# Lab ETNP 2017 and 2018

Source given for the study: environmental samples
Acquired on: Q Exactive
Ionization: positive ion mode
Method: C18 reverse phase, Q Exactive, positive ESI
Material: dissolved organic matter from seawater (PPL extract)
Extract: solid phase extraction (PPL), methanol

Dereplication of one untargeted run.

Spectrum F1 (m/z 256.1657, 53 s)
152.107 / 5 <C9H14NO+ (C3H8N2O2 lost)>; 164.107 / 60 <C10H14NO+ (C2H8N2O2 lost)>; 180.102 / 20 <C10H14NO2+ (C2H8N2O lost)>; 182.118 / 12 <C10H16NO2+ (C2H6N2O lost)>; 197.128 / 23 <C10H17N2O2+ (C2H5NO lost)>; 221.128 / 3; 225.123 / 8 <C11H17N2O3+ (CH5N lost)>; 238.145 / 6; 239.139 / 100 <C12H19N2O3+ (NH3 lost)>; 256.164 / 72 <precursor>
Annotation: Composition C12H22N3O3+; not identified further. Confidence 0.99.

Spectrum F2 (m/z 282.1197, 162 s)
88.087 / 63 <C3H10N3+ (C8H6N2O4 lost)>; 113.071 / 23 <C5H9N2O+ (C6H7N3O3 lost)>; 123.055 / 17 <C6H7N2O+ (C5H9N3O3 lost)>; 141.066 / 94 <C6H9N2O2+ (C5H7N3O2 lost)>; 169.072 / 14 <C6H9N4O2+ (C5H7NO2 lost)>; 219.088 / 51 <C10H11N4O2+ (CH5NO2 lost)>; 236.114 / 36 <C10H14N5O2+ (CH2O2 lost)>; 254.125 / 100 <C10H16N5O3+ (CO lost)>; 264.109 / 15 <C11H14N5O3+ (H2O lost)>; 265.119 / 18
Annotation: Likely formula C11H15N5O4 ([M+H]+, ion C11H16N5O4+). Confidence 0.82.

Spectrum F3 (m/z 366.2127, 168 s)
83.049 / 16 <C5H7O+>; 85.028 / 49 <C4H5O2+>; 97.065 / 28 <C6H9O+>; 111.044 / 10 <C6H7O2+>; 112.076 / 9 <C6H10NO+>; 125.059 / 16 <C7H9O2+>; 143.070 / 45 <C7H11O3+>; 174.112 / 100 <C8H16NO3+ (C8H16O5 lost)>; 192.123 / 12 <C8H18NO4+ (C8H14O4 lost)>; 349.140 / 8
Annotation: Composition C16H32NO8+; not identified further. Likely class: Organooxygen compounds. Confidence 0.98.

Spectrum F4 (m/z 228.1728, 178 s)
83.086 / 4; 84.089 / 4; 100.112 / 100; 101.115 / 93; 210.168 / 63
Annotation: Not annotated.

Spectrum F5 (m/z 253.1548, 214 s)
119.086 / 20 <C9H11+ (C4H10N2O3 lost)>; 124.076 / 35 <C7H10NO+ (C6H11NO2 lost)>; 152.071 / 27 <C8H10NO2+ (C5H11NO lost)>; 173.096 / 26 <C12H13O+ (CH8N2O2 lost)>; 175.112 / 18 <C12H15O+ (CH6N2O2 lost)>; 208.133 / 30 <C12H18NO2+ (CH3NO lost)>; 217.121 / 24; 235.144 / 21 <C13H19N2O2+ (H2O lost)>; 236.129 / 31 <C13H18NO3+ (NH3 lost)>; 253.155 / 100 <precursor>
Annotation: Best ion formula, uncertain: C13H21N2O3+. Confidence 0.88.

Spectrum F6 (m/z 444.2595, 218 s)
98.097 / 6 <C6H12N+>; 154.123 / 7 <C9H16NO+>; 180.139 / 3 <C11H18NO+>; 208.170 / 27 <C13H22NO+>; 210.149 / 5 <C12H20NO2+>; 226.180 / 13 <C13H24NO2+>; 390.228 / 3 <C22H32NO5+ (3 H2O lost)>; 408.238 / 28 <C22H34NO6+ (2 H2O lost)>; 426.249 / 39 <C22H36NO7+ (H2O lost)>; 444.260 / 100 <precursor>
Annotation: Best ion formula, uncertain: C22H38NO8+. Confidence 0.67.

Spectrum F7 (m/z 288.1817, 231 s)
114.103 / 13 <C5H12N3+ (C10H10N2O lost)>; 115.087 / 8 <C5H11N2O+ (C10H11N3 lost)>; 130.065 / 40 <C9H8N+ (C6H14N4O lost)>; 140.082 / 7 <C6H10N3O+ (C9H12N2 lost)>; 159.092 / 6 <C10H11N2+ (C5H11N3O lost)>; 187.087 / 6 <C11H11N2O+ (C4H11N3 lost)>; 228.150 / 36 <C14H18N3+ (CH4N2O lost)>; 229.134 / 53 <C14H17N2O+ (CH5N3 lost)>; 271.155 / 37 <C15H19N4O+ (NH3 lost)>; 288.181 / 100 <precursor>
Annotation: Likely formula C15H21N5O ([M+H]+, ion C15H22N5O+). Confidence 0.99.
Possible structures for C15H21N5O [M+H]+ (probability): NC(N)=NCCCCNC(=O)Cc1c[nH]c2ccccc12: 0.48; not listed: 0.52

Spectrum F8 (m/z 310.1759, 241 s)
122.060 / 3; 124.076 / 20 <C7H10NO+ (C8H14N2O3 lost)>; 206.190 / 6 <C14H24N+ (CN2O4 lost)>; 248.128 / 5 <C14H18NO3+ (CH6N2O lost)>; 275.127 / 3; 292.155 / 3; 292.191 / 11; 293.149 / 100 <C15H21N2O4+ (NH3 lost)>
Annotation: Best ion formula, uncertain: C15H24N3O4+. Confidence 0.65.

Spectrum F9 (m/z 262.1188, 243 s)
89.071 / 10 <C3H9N2O+ (C10H7NO2 lost)>; 100.039 / 24 <C4H6NO2+ (C9H10N2O lost)>; 117.066 / 12 <C4H9N2O2+ (C9H7NO lost)>; 118.065 / 6 <C8H8N+ (C5H8N2O3 lost)>; 134.060 / 5 <C8H8NO+ (C5H8N2O2 lost)>; 146.060 / 100 <C9H8NO+ (C4H8N2O2 lost)>; 163.087 / 3; 234.124 / 3; 262.118 / 5 <precursor>
Annotation: Likely formula C13H15N3O3 ([M+H]+, ion C13H16N3O3+). Confidence 0.78.

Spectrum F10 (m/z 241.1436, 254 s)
95.086 / 38 <C7H11+ (C6H10O4 lost)>; 113.096 / 28; 121.101 / 36 <C9H13+ (C4H8O4 lost)>; 159.117 / 35 <C12H15+ (CH6O4 lost)>; 161.133 / 31 <C12H17+ (CH4O4 lost)>; 163.112 / 29 <C11H15O+ (C2H6O3 lost)>; 177.127 / 29 <C12H17O+ (CH2O2 + H2O lost)>; 205.122 / 100 <C13H17O2+ (2 H2O lost)>; 223.133 / 46 <C13H19O3+ (H2O lost)>; 241.143 / 38 <precursor>
Annotation: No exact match. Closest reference: 5,8-Dihydroxy-3,5,8-trimethyl-4a,5,6,7,7a,8,9,9a-octahydroazuleno[6,5-b]furan-2(4H)-one, CC1=C2CC3C(CCC3(C)O)C(C)(O)CC2OC1=O ([M+H]+ 267.1591), shifted by -26.0157 (-C2H2). So [M+H]+ of C13H20O4. The scaffold is a hypothesis.

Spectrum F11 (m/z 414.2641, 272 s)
81.034 / 31 <C5H5O+>; 81.070 / 19 <C6H9+>; 82.065 / 62 <C5H8N+>; 131.085 / 29 <C10H11+>; 173.133 / 100 <C13H17+>; 209.132 / 22 <C16H17+>; 242.138 / 46 <C12H20NO4+ (C13H16 lost)>; 361.165 / 25; 379.131 / 21; 379.179 / 29
Annotation: Formula C25H35NO4 ([M+H]+), rings plus double bonds: 9. No structure assigned.

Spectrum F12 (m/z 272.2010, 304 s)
158.097 / 4 <C11H12N+ (C7H14O lost)>; 160.112 / 4 <C11H14N+ (C7H12O lost)>; 172.112 / 13 <C12H14N+ (C6H12O lost)>; 185.120 / 3 <C13H15N+•>; 188.144 / 5 <C13H18N+ (C5H8O lost)>; 198.127 / 2 <C14H16N+ (C4H10O lost)>; 212.143 / 4 <C15H18N+ (C3H8O lost)>; 214.159 / 4 <C15H20N+ (C3H6O lost)>; 254.190 / 14 <C18H24N+ (H2O lost)>; 272.201 / 100 <precursor>
Annotation: Likely formula C18H25NO ([M+H]+, ion C18H26NO+). Confidence 0.92.

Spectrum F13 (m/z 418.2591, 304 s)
144.081 / 6 <C10H10N+>; 146.097 / 3 <C10H12N+>; 200.143 / 13 <C14H18N+>; 212.144 / 7 <C15H18N+>; 214.159 / 13 <C15H20N+>; 215.167 / 25 <C15H21N+•>; 270.222 / 4 <C19H28N+ (C5H8O5 lost)>; 358.238 / 2 <C22H32NO3+ (C2H4O2 lost)>; 400.252 / 2; 418.259 / 100 <precursor>
Annotation: Likely formula C24H35NO5 ([M+H]+, ion C24H36NO5+). Confidence 0.78.

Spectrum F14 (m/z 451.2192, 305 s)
229.134 / 30 <C14H17N2O+>; 256.145 / 7 <C15H18N3O+ (C6H13NO6 lost)>; 345.181 / 45 <C19H25N2O4+ (C2H6N2O3 lost)>; 363.192 / 33 <C19H27N2O5+ (C2H4N2O2 lost)>; 372.192 / 22 <C20H26N3O4+ (CH5NO3 lost)>; 389.171 / 3; 390.202 / 13 <C20H28N3O5+ (CH3NO2 lost)>; 416.181 / 2; 433.184 / 3; 434.193 / 100 <C21H28N3O7+ (NH3 lost)>
Annotation: Best ion formula, uncertain: C21H31N4O7+. Confidence 0.55.

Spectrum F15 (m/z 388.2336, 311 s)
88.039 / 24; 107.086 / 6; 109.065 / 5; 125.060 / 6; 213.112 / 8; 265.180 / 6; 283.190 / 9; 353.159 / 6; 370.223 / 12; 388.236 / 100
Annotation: Unknown.

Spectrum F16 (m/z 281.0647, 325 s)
143.073 / 13 <C10H9N+•>; 175.112 / 3; 203.107 / 3; 217.122 / 5; 221.116 / 3; 221.992 / 100 <C10H9BrN+ (C3H9N lost)>; 235.132 / 4; 245.117 / 3; 263.126 / 9; 281.065 / 22 <precursor>
Annotation: Composition C13H18BrN2+; not identified further. Confidence 0.99.
Possible structures for C13H18BrN2 [M]+ (probability): 2-(5-bromo-1H-indol-3-yl)ethyl-trimethylazanium, C[N+](C)(C)CCc1c[nH]c2ccc(Br)cc12: 0.07; C[N+](C)(C)CCc1c[nH]c2cc(Br)ccc12 (in silico): 0.06; not listed: 0.87

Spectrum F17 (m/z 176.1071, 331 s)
105.070 / 2 <C8H9+ (C3H5NO lost)>; 107.086 / 2 <C8H11+ (C3H3NO lost)>; 121.101 / 2 <C9H13+ (C2HNO lost)>; 131.085 / 6 <C10H11+ (CH3NO lost)>; 133.089 / 2; 147.068 / 3; 148.112 / 12 <C10H14N+ (CO lost)>; 158.096 / 4 <C11H12N+ (H2O lost)>; 161.084 / 29 <C10H11NO+•>; 176.107 / 100 <precursor>
Annotation: Composition C11H14NO+; not identified further. Confidence 1.00.

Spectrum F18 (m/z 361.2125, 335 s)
109.076 / 4 <C6H9N2+>; 147.092 / 2 <C9H11N2+>; 269.151 / 3; 297.148 / 2 <C19H21O3+ (CH8N2O lost)>; 315.208 / 2; 325.149 / 2; 325.188 / 2; 343.155 / 4; 343.201 / 17 <C20H27N2O3+ (H2O lost)>; 361.212 / 100 <precursor>
Annotation: Composition C20H29N2O4+; not identified further. Confidence 0.98.

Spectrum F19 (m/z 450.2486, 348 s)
124.076 / 16 <C7H10NO+>; 214.123 / 19 <C14H16NO+>; 232.133 / 7 <C14H18NO2+>; 250.144 / 54 <C14H20NO3+>; 268.154 / 100 <C14H22NO4+ (C10H14O3 lost)>; 338.073 / 5; 369.169 / 5 <C22H25O5+ (C2H11NO2 lost)>; 397.164 / 6; 415.173 / 11; 433.186 / 5
Annotation: Level 4: C24H35NO7 | [M+H]+.

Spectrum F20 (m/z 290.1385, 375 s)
164.107 / 4; 188.107 / 5 <C12H14NO+ (C4H6O3 lost)>; 202.123 / 15 <C13H16NO+ (C3H4O3 lost)>; 220.133 / 3; 230.118 / 100 <C14H16NO2+ (C2H4O2 lost)>; 244.134 / 5 <C15H18NO2+ (CH2O2 lost)>; 245.130 / 4; 272.130 / 4; 272.165 / 3; 290.139 / 15 <precursor>
Annotation: Composition C16H20NO4+; not identified further. Confidence 1.00.

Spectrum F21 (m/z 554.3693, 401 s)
121.101 / 4 <C9H13+>; 208.170 / 4 <C13H22NO+>; 269.115 / 4; 304.263 / 5 <C20H34NO+>; 404.316 / 15 <C25H42NO3+ (C5H10O5 lost)>; 422.326 / 16 <C25H44NO4+ (C5H8O4 lost)>; 518.348 / 12 <C30H48NO6+ (2 H2O lost)>; 519.229 / 5; 536.358 / 52 <C30H50NO7+ (H2O lost)>; 554.371 / 100 <precursor>
Annotation: Level 4: C30H51NO8 | [M+H]+.

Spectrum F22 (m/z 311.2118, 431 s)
85.065 / 7 <C5H9O+>; 95.086 / 3; 109.101 / 3; 111.092 / 10 <C6H11N2+>; 202.146 / 16 <C13H18N2+•>; 203.155 / 100 <C13H19N2+ (C7H8O lost)>; 247.169 / 5; 293.176 / 5; 294.174 / 3; 311.211 / 32 <precursor>
Annotation: Composition C20H27N2O+; not identified further. Confidence 0.94.

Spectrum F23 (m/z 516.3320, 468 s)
135.080 / 2; 162.127 / 2; 195.101 / 2; 264.159 / 2; 266.175 / 36 <C15H24NO3+>; 416.279 / 8 <C25H38NO4+ (C5H8O2 lost)>; 438.301 / 4 <C28H40NO3+ (C2H6O3 lost)>; 480.312 / 4 <C30H42NO4+ (2 H2O lost)>; 498.321 / 51 <C30H44NO5+ (H2O lost)>; 516.332 / 100 <precursor>
Annotation: Composition C30H46NO6+; not identified further. Confidence 1.00.

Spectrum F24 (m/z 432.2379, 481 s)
93.070 / 9 <C7H9+>; 140.070 / 12 <C7H10NO2+>; 149.096 / 9 <C10H13O+>; 200.144 / 98 <C14H18N+>; 230.117 / 21 <C14H16NO2+>; 370.238 / 8 <C23H32NO3+ (CH2O3 lost)>; 397.200 / 24; 414.228 / 96 <C24H32NO5+ (H2O lost)>; 415.213 / 9; 432.237 / 100 <precursor>
Annotation: Composition C24H34NO6+; not identified further. Confidence 0.91.

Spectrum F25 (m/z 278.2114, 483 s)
107.086 / 4 <C8H11+ (C9H17NO2 lost)>; 135.117 / 7 <C10H15+ (C7H13NO2 lost)>; 145.102 / 5 <C11H13+ (C6H15NO2 lost)>; 151.112 / 8 <C10H15O+ (C7H13NO lost)>; 161.132 / 9 <C12H17+ (C5H11NO2 lost)>; 163.112 / 5 <C11H15O+ (C6H13NO lost)>; 201.163 / 12 <C15H21+ (C2H7NO2 lost)>; 219.174 / 17 <C15H23O+ (C2H5NO lost)>; 236.201 / 30 <C15H26NO+ (C2H2O lost)>; 278.211 / 100 <precursor>
Annotation: Likely formula C17H27NO2 ([M+H]+, ion C17H28NO2+). Confidence 0.90.

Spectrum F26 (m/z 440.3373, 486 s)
81.070 / 6 <C6H9+>; 95.085 / 8 <C7H11+>; 107.086 / 10 <C8H11+>; 109.101 / 7 <C8H13+>; 121.101 / 6 <C9H13+>; 137.096 / 10 <C9H13O+>; 348.290 / 10 <C22H38NO2+ (C3H8O3 lost)>; 366.300 / 14 <C22H40NO3+ (C3H6O2 lost)>; 422.327 / 9 <C25H44NO4+ (H2O lost)>; 440.337 / 100 <precursor>
Annotation: Composition C25H46NO5+; not identified further. Confidence 0.98.

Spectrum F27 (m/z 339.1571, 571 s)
81.070 / 2 <C6H9+>; 93.070 / 2 <C7H9+>; 93.919 / 2; 95.085 / 4 <C7H11+>; 119.085 / 2 <C9H11+>; 145.101 / 2 <C11H13+ (C8H11NaO4 lost)>; 165.016 / 20 <C6H6NaO4+ (C13H18 lost)>; 187.115 / 2; 194.893 / 2; 339.156 / 100 <precursor>
Annotation: Composition C19H24NaO4+; not identified further. This ion alone may not settle the call. Confidence 0.97.

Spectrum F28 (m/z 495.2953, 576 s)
109.101 / 20 <C8H13+>; 113.060 / 16 <C6H9O2+>; 153.091 / 28 <C9H13O2+>; 299.198 / 10; 357.206 / 10; 369.206 / 11; 395.260 / 12; 423.253 / 30 <C27H35O4+ (H8O4 lost)>; 441.264 / 100 <C27H37O5+ (3 H2O lost)>; 459.275 / 18 <C27H39O6+ (2 H2O lost)>
Annotation: Composition C27H43O8+; not identified further. Confidence 0.99.

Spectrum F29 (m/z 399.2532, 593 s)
95.049 / 7 <C6H7O+>; 109.101 / 100 <C8H13+>; 119.086 / 10 <C9H11+>; 147.080 / 7 <C10H11O+>; 159.080 / 10 <C11H11O+>; 173.096 / 13 <C12H13O+>; 201.127 / 13 <C14H17O+ (C11H18O3 lost)>; 211.112 / 6 <C15H15O+ (C10H20O3 lost)>; 229.122 / 12 <C15H17O2+ (C10H18O2 lost)>; 381.244 / 10
Annotation: Composition C25H35O4+; not identified further. Confidence 0.97.

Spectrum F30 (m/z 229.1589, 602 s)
81.070 / 8 <C6H9+ (C10H12O lost)>; 95.086 / 4 <C7H11+ (C9H10O lost)>; 121.065 / 19 <C8H9O+ (C8H12 lost)>; 135.080 / 3; 147.080 / 100 <C10H11O+ (C6H10 lost)>; 159.081 / 7 <C11H11O+ (C5H10 lost)>; 173.096 / 31 <C12H13O+ (C4H8 lost)>; 229.159 / 13 <precursor>
Annotation: Composition C16H21O+; not identified further. Confidence 1.00.

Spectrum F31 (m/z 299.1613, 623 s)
81.070 / 8 <C6H9+>; 85.065 / 6 <C5H9O+>; 93.070 / 5 <C7H9+>; 95.086 / 16 <C7H11+>; 109.101 / 5 <C8H13+ (C9H11NaO3 lost)>; 119.085 / 13 <C9H11+ (C8H13NaO3 lost)>; 121.101 / 5 <C9H13+ (C8H11NaO3 lost)>; 171.117 / 5 <C13H15+ (C4H9NaO3 lost)>; 282.278 / 5; 299.162 / 100 <precursor>
Annotation: Composition C17H24NaO3+; not identified further. This ion alone may not settle the call. Confidence 0.94.

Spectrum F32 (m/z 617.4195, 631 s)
93.070 / 13 <C7H9+>; 107.086 / 14 <C8H11+>; 109.101 / 100 <C8H13+>; 119.086 / 13 <C9H11+>; 131.085 / 12 <C10H11+>; 135.080 / 13 <C9H11O+>; 147.081 / 19 <C10H11O+>; 159.081 / 13 <C11H11O+>; 161.096 / 11 <C11H13O+>; 167.107 / 11
Annotation: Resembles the [M+H]+ spectrum of Fucoxanthin (CC(=O)OC1CC(C)(C)C(=C=CC(C)=CC=CC(C)=CC=CC=C(C)C=CC=C(C)C(=O)CC23OC2(C)CC(O)CC3(C)C)C(C)(O)C1, m/z 659.4306); the precursor differs by -C2H2O. Formula C40H56O5, [M+H]+. The link is tentative.

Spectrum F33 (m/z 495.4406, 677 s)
81.070 / 31 <C6H9+>; 85.101 / 18 <C6H13+>; 95.085 / 54 <C7H11+>; 97.101 / 12 <C7H13+>; 109.101 / 26 <C8H13+>; 111.117 / 9 <C8H15+>; 123.117 / 14 <C9H15+>; 137.132 / 6 <C10H17+>; 211.206 / 21 <C14H27O+>; 495.441 / 100 <precursor>
Annotation: Best ion formula, uncertain: C31H59O4+. Confidence 0.80.

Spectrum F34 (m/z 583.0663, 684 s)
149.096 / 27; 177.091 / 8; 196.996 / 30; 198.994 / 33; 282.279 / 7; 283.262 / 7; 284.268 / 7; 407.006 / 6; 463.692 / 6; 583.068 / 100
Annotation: No annotation.

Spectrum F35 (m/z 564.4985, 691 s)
81.070 / 92 <C6H9+>; 95.086 / 55 <C7H11+>; 105.070 / 30 <C8H9+>; 131.086 / 33 <C10H11+>; 145.101 / 45 <C11H13+>; 159.117 / 37 <C12H15+>; 173.133 / 29 <C13H17+>; 257.226 / 100 <C19H29+>; 272.258 / 30 <C16H34NO2+>; 274.253 / 80 <C19H32N+>
Annotation: Composition C35H66NO4+; not identified further. Confidence 1.00.

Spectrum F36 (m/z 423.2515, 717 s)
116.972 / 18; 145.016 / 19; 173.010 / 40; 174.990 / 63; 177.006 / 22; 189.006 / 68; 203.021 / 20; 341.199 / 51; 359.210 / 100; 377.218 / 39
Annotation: Unknown.

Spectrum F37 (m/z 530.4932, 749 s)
81.070 / 68 <C6H9+>; 95.086 / 41 <C7H11+>; 105.070 / 28 <C8H9+>; 131.085 / 25 <C10H11+>; 145.101 / 34 <C11H13+>; 159.117 / 31 <C12H15+>; 256.263 / 73 <C16H34NO+>; 257.226 / 74 <C19H29+>; 274.253 / 100 <C19H32N+>; 292.263 / 31 <C19H34NO+>
Annotation: Composition C35H64NO2+; not identified further. Confidence 0.96.
